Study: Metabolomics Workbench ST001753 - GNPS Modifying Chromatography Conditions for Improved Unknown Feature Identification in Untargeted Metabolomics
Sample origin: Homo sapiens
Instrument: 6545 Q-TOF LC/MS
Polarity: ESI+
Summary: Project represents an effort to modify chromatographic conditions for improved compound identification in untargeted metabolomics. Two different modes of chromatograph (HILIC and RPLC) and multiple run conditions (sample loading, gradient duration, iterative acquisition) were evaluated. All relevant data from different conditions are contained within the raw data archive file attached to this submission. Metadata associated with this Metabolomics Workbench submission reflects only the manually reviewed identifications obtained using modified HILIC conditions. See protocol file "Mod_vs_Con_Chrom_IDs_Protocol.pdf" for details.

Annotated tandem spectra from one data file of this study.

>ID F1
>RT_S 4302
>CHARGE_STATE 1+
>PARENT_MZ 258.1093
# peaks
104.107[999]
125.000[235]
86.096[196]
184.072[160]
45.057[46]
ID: Glycero-3-phosphocholine, C8H20NO6P, [M+H]+, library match (level 2). SMILES C[N+](C)(C)CCOP(=O)([O-])OCC(O)CO. Class: Lipids and lipid-like molecules > Glycerophospholipids.
Peaks:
- 86.096 C5H12N+
- 104.107 C5H14NO+
- 125.000 C2H6O4P+

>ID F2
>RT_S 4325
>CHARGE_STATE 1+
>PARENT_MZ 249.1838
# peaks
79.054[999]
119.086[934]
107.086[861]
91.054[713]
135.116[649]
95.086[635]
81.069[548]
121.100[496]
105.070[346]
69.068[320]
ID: Composition C16H25O2+; not identified further. Confidence 1.00.
Peaks:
- 79.054 C6H7+
- 81.069 C6H9+
- 91.054 C7H7+
- 105.070 C8H9+
- 107.086 C8H11+
- 119.086 C9H11+
- 121.100 C9H13+
- 135.116 C10H15+

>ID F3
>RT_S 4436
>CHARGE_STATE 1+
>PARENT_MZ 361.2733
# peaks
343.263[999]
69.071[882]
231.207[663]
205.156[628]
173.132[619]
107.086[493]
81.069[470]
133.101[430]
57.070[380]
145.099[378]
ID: Composition C23H37O3+; not identified further. Confidence 1.00.
Peaks:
- 57.070 C4H9+
- 69.071 C5H9+
- 81.069 C6H9+
- 107.086 C8H11+
- 133.101 C10H13+
- 173.132 C13H17+
- 343.263 C23H35O2+
Possible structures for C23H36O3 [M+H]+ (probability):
- Drostanolone propionate, CCC(=O)OC1CCC2C3CCC4CC(=O)C(C)CC4(C)C3CCC12C 0.32
- other 0.68

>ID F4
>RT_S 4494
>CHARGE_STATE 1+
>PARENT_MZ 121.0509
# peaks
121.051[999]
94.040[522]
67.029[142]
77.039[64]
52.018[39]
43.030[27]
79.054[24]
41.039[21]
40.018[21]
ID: Level 2: Purine | C5H4N4 | [M+H]+ | c1nc2cncnc2[nH]1. Compound class: Imidazopyrimidines.
Peaks:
- 40.018 C2H2N+
- 52.018 C3H2N+
- 67.029 C3H3N2+
- 94.040 C4H4N3+
- 121.051 C5H5N4+ precursor

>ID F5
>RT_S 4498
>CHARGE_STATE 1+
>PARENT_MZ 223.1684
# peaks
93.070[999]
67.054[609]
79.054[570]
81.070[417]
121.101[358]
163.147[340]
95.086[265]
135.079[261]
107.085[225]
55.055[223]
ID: Composition C14H23O2+; not identified further. Confidence 1.00.
Peaks:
- 55.055 C4H7+
- 67.054 C5H7+
- 79.054 C6H7+
- 81.070 C6H9+
- 93.070 C7H9+
- 107.085 C8H11+
- 121.101 C9H13+
- 135.079 C9H11O+
- 163.147 C12H19+

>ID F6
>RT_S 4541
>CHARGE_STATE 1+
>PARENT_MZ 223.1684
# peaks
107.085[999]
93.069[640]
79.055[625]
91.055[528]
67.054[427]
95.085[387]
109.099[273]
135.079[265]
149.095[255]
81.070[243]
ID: Composition C14H23O2+; not identified further. Confidence 1.00.
Peaks:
- 67.054 C5H7+
- 79.055 C6H7+
- 81.070 C6H9+
- 91.055 C7H7+
- 93.069 C7H9+
- 95.085 C7H11+
- 107.085 C8H11+
- 149.095 C10H13O+

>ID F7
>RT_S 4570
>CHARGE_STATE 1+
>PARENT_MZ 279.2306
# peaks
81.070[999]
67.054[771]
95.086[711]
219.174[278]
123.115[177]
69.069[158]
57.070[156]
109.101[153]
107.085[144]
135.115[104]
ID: Composition C18H31O2+; not identified further. Class: Fatty Acyls. Confidence 1.00.
Peaks:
- 57.070 C4H9+
- 67.054 C5H7+
- 69.069 C5H9+
- 81.070 C6H9+
- 95.086 C7H11+
- 107.085 C8H11+
- 109.101 C8H13+
- 219.174 C15H23O+

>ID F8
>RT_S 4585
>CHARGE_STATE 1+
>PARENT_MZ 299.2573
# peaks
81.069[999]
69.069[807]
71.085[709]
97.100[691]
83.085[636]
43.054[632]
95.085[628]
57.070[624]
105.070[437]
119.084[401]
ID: Composition C18H35O3+; not identified further. Confidence 1.00.
Peaks:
- 43.054 C3H7+
- 57.070 C4H9+
- 69.069 C5H9+
- 71.085 C5H11+
- 81.069 C6H9+
- 83.085 C6H11+
- 95.085 C7H11+
- 105.070 C8H9+

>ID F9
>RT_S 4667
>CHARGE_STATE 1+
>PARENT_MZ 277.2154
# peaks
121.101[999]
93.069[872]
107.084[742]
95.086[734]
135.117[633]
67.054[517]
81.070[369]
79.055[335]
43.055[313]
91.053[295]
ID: Composition C18H29O2+; not identified further. Class: Fatty Acyls. Confidence 1.00.
Peaks:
- 43.055 C3H7+
- 67.054 C5H7+
- 79.055 C6H7+
- 81.070 C6H9+
- 93.069 C7H9+
- 95.086 C7H11+
- 121.101 C9H13+
- 135.117 C10H15+

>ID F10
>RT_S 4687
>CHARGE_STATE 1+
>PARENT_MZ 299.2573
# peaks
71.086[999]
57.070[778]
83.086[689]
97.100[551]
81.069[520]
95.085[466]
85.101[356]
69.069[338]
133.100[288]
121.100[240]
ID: Composition C18H35O3+; not identified further. Confidence 1.00.
Peaks:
- 57.070 C4H9+
- 69.069 C5H9+
- 71.086 C5H11+
- 81.069 C6H9+
- 85.101 C6H13+
- 95.085 C7H11+
- 97.100 C7H13+
- 121.100 C9H13+

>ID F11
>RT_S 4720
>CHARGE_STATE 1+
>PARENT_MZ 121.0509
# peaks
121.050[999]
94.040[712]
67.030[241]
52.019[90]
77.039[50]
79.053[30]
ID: Neutral formula C5H4N4 ([M+H]+); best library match Purine, SMILES c1ncc2nc[nH]c2n1. Regioisomers cannot be ruled out by MS2. (Organoheterocyclic compounds > Imidazopyrimidines).
Peaks:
- 52.019 C3H2N+
- 67.030 C3H3N2+
- 94.040 C4H4N3+
- 121.050 C5H5N4+ precursor

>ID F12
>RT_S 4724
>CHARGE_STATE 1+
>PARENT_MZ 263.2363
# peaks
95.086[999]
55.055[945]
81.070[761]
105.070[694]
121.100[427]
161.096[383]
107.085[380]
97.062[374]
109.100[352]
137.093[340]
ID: Composition C18H31O+; not identified further. Confidence 0.99.
Peaks:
- 55.055 C4H7+
- 81.070 C6H9+
- 95.086 C7H11+
- 105.070 C8H9+
- 107.085 C8H11+
- 109.100 C8H13+
- 121.100 C9H13+

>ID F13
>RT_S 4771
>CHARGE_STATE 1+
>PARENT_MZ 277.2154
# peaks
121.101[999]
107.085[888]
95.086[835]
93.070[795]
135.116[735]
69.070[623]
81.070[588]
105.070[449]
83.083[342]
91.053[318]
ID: Composition C18H29O2+; not identified further. Confidence 1.00.
Peaks:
- 69.070 C5H9+
- 81.070 C6H9+
- 91.053 C7H7+
- 93.070 C7H9+
- 95.086 C7H11+
- 105.070 C8H9+
- 107.085 C8H11+
- 121.101 C9H13+

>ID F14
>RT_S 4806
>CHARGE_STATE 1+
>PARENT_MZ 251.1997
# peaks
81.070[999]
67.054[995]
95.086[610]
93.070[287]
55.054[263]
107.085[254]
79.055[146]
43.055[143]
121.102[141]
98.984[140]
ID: Composition C16H27O2+; not identified further. Class: Fatty Acyls. Confidence 1.00.
Peaks:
- 43.055 C3H7+
- 55.054 C4H7+
- 67.054 C5H7+
- 81.070 C6H9+
- 93.070 C7H9+
- 95.086 C7H11+
- 107.085 C8H11+

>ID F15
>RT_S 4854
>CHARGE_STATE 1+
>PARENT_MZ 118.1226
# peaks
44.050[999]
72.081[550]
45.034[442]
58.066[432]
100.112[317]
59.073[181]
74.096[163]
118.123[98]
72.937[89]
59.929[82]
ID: N,N-Diethylethanolamine, C6H15NO, [M+H]+, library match (level 2). SMILES CCN(CC)CCO Stereochemistry is not determined. Belongs to Organic nitrogen compounds > Organonitrogen compounds.
Peaks:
- 44.050 C2H6N+
- 45.034 C2H5O+
- 58.066 C3H8N+
- 72.081 C4H10N+
- 74.096 C4H12N+
- 100.112 C6H14N+
- 118.123 C6H16NO+ precursor

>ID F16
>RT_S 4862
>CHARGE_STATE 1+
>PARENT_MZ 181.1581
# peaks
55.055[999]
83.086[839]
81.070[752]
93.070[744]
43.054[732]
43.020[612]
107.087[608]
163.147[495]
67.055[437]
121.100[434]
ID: Composition C12H21O+; not identified further. Confidence 1.00.
Peaks:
- 43.054 C3H7+
- 55.055 C4H7+
- 67.055 C5H7+
- 81.070 C6H9+
- 83.086 C6H11+
- 93.070 C7H9+
- 163.147 C12H19+

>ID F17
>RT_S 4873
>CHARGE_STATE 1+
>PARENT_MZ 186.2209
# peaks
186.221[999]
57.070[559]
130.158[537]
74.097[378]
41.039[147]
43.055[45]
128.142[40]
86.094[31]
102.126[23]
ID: Composition C12H28N+; not identified further. Class: Organonitrogen compounds. Confidence 1.00.
Peaks:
- 41.039 C3H5+
- 43.055 C3H7+
- 57.070 C4H9+
- 74.097 C4H12N+
- 128.142 C8H18N+
- 130.158 C8H20N+
- 186.221 C12H28N+ precursor

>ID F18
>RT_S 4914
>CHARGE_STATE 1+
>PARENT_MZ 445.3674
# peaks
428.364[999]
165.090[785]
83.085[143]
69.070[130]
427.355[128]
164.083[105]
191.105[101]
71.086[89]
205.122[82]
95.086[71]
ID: Composition C29H49O3+; not identified further. Class: Prenol lipids. Confidence 1.00.
Peaks:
- 69.070 C5H9+
- 71.086 C5H11+
- 83.085 C6H11+
- 95.086 C7H11+
- 164.083 C10H12O2+•
- 165.090 C10H13O2+
- 205.122 C13H17O2+
- 427.355 C29H47O2+
- 428.364 C29H48O2+•

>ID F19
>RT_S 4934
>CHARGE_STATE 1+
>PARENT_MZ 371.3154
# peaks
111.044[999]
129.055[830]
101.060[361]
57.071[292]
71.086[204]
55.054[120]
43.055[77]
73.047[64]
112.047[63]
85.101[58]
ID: C22H42O4, seen as [M+H]+. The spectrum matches Di(2-ethylhexyl) adipate, CCCCC(CC)COC(=O)CCCCC(=O)OCC(CC)CCCC (MSI level 2). Isomers are not excluded. Compound class: Fatty Acyls.
Peaks:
- 55.054 C4H7+
- 57.071 C4H9+ (piece *CCCC)
- 71.086 C5H11+
- 101.060 C5H9O2+
- 111.044 C6H7O2+
- 129.055 C6H9O3+

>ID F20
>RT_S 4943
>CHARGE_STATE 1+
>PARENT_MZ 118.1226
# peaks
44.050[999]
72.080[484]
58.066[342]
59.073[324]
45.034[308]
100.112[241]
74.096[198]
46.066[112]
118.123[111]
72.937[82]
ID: Level 2: N,N-Diethylethanolamine | C6H15NO | [M+H]+ | CCN(CC)CCO. Compound class: Organic nitrogen compounds > Organonitrogen compounds.
Peaks:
- 44.050 C2H6N+
- 45.034 C2H5O+
- 46.066 C2H8N+
- 58.066 C3H8N+
- 72.080 C4H10N+
- 74.096 C4H12N+
- 100.112 C6H14N+
- 118.123 C6H16NO+ precursor

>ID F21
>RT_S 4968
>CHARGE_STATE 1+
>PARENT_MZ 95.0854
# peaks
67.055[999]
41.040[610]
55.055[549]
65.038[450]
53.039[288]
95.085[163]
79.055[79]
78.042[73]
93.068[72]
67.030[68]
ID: Composition C7H11+; not identified further. Confidence 1.00.
Peaks:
- 53.039 C4H5+
- 55.055 C4H7+
- 65.038 C5H5+
- 67.055 C5H7+
- 79.055 C6H7+
- 95.085 C7H11+ precursor

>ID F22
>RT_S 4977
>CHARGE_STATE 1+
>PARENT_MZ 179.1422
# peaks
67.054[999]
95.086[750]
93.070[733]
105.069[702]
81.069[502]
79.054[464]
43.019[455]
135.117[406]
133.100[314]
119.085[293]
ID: Composition C12H19O+; not identified further. Confidence 1.00.
Peaks:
- 43.019 C2H3O+
- 67.054 C5H7+
- 79.054 C6H7+
- 81.069 C6H9+
- 93.070 C7H9+
- 95.086 C7H11+
- 105.069 C8H9+
- 119.085 C9H11+
- 133.100 C10H13+
- 135.117 C10H15+
Possible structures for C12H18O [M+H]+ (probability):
- 2-(cyclohexen-1-yl)cyclohexan-1-one, O=C1CCCCC1C1=CCCCC1 0.11
- other 0.89

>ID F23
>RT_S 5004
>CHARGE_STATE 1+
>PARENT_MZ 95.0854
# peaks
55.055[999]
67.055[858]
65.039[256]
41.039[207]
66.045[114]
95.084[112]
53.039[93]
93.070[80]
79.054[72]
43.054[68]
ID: Composition C7H11+; not identified further. Possibly formed in the source. Confidence 1.00.
Peaks:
- 41.039 C3H5+
- 43.054 C3H7+
- 53.039 C4H5+
- 55.055 C4H7+
- 65.039 C5H5+
- 67.055 C5H7+
- 79.054 C6H7+

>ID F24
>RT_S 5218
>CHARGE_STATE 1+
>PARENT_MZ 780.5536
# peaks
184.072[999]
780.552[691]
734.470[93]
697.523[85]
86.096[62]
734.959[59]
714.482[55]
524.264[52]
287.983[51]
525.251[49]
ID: [M+H]+ of PC 36:5, C44H78NO8P (rule-based lipid annotation).
Peaks:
- 86.096 C5H12N+
- 184.072 C5H15NO4P+
- 780.552 C44H79NO8P+ precursor

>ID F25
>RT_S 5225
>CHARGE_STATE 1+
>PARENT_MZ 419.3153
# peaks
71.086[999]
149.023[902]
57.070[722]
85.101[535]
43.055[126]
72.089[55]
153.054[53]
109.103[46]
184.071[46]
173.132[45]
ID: Putatively Bis(3,5,5-trimethylhexyl) phthalate (C26H42O4, [M+H]+): CC(CCOC(=O)c1ccccc1C(=O)OCCC(C)CC(C)(C)C)CC(C)(C)C Stereochemistry is not determined.
Peaks:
- 43.055 C3H7+
- 57.070 C4H9+
- 71.086 C5H11+
- 85.101 C6H13+
- 149.023 C8H5O3+

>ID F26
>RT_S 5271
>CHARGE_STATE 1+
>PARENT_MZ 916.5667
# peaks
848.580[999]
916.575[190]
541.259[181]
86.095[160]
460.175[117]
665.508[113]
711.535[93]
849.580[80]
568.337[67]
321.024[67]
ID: No annotation.

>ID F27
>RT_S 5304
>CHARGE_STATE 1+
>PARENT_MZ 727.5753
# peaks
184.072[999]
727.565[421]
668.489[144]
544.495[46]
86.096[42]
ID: sphingomyelin; SM 36:3;O2; C41H79N2O6P; [M+H]+. Sum composition; the individual chains are not resolved.
Peaks:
- 86.096 C5H12N+
- 184.072 C5H15NO4P+
- 727.565 C41H80N2O6P+ precursor

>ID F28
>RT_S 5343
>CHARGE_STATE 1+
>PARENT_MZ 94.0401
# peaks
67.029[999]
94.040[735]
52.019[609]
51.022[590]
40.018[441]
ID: Ion C4H4N3+, likely [M+H]+ of C4H3N3; structure open. Confidence 0.96.
Peaks:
- 40.018 C2H2N+
- 52.019 C3H2N+
- 67.029 C3H3N2+
- 94.040 C4H4N3+ precursor
Possible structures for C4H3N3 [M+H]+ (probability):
- 1H-imidazole-5-carbonitrile, N#Cc1cnc[nH]1 0.08
- 2-(aminomethylidene)propanedinitrile, N#CC(C#N)=CN 0.07
- other 0.85

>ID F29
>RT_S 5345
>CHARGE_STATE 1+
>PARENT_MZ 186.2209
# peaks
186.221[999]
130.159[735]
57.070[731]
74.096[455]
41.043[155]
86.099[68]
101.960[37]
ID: Composition C12H28N+; not identified further. Class: Organonitrogen compounds. Confidence 1.00.
Peaks:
- 57.070 C4H9+
- 74.096 C4H12N+
- 130.159 C8H20N+
- 186.221 C12H28N+ precursor

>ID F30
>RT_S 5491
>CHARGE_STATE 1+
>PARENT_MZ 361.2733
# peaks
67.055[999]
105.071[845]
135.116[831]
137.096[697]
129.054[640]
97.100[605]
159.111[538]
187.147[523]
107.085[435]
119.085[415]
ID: Composition C23H37O3+; not identified further. Confidence 0.99.
Peaks:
- 67.055 C5H7+
- 107.085 C8H11+
- 119.085 C9H11+
- 129.054 C6H9O3+
- 135.116 C10H15+
- 137.096 C9H13O+
- 187.147 C14H19+
Possible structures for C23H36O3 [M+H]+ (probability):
- Drostanolone propionate, CCC(=O)OC1CCC2C3CCC4CC(=O)C(C)CC4(C)C3CCC12C 0.24
- other 0.76
